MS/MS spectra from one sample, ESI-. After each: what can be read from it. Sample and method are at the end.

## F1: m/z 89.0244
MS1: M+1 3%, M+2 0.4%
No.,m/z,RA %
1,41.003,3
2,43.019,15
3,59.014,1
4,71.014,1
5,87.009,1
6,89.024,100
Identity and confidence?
The ion is C3H5O3-. Observed at 406 s. Collision energy 77.
Peak assignments: 41.003 C2HO-; 43.019 C2H3O-; 59.014 C2H3O2-; 71.014 C3H3O2-; 89.024 C3H5O3- (precursor)

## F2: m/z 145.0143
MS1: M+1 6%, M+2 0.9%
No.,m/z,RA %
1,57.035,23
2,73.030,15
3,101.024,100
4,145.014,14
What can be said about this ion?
The ion is C5H5O5-. Observed at 402 s. Collision energy 77.
Peak assignments: 57.035 C3H5O-; 73.030 C3H5O2-; 101.024 C4H5O3-; 145.014 C5H5O5- (precursor)

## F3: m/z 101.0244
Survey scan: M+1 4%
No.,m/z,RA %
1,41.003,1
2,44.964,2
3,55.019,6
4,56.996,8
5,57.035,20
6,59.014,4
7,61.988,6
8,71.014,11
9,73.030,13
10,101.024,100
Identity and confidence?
The ion is C4H5O3-. Observed at 406 s. Collision energy 77.
Peak assignments: 41.003 C2HO-; 55.019 C3H3O-; 57.035 C3H5O-; 59.014 C2H3O2-; 71.014 C3H3O2-; 73.030 C3H5O2-; 101.024 C4H5O3- (precursor)

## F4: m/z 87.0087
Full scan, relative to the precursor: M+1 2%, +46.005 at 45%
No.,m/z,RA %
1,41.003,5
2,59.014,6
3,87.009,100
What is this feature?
The ion is C3H3O3-. Observed at 405 s. Collision energy 77.
Peak assignments: 41.003 C2HO-; 59.014 C2H3O2-; 87.009 C3H3O3- (precursor)

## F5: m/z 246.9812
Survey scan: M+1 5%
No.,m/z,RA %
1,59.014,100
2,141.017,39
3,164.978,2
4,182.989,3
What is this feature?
No confident match or formula. Observed at 406 s. Collision energy 77.

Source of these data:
Organism or sample type: Mus musculus
Acquired on: Thermo orbitrap exploris 240
Preparation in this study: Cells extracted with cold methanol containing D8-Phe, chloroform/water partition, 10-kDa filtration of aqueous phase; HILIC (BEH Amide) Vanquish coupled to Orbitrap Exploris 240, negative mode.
Material: differentiated brown adipocytes
Genotype: control (empty vector)
Treatment: unlabeled BCAA
Run details: chromatography: HILIC; ACQUITY UPLC BEH Amide (100 × 2.1mm, 1.7um)
Data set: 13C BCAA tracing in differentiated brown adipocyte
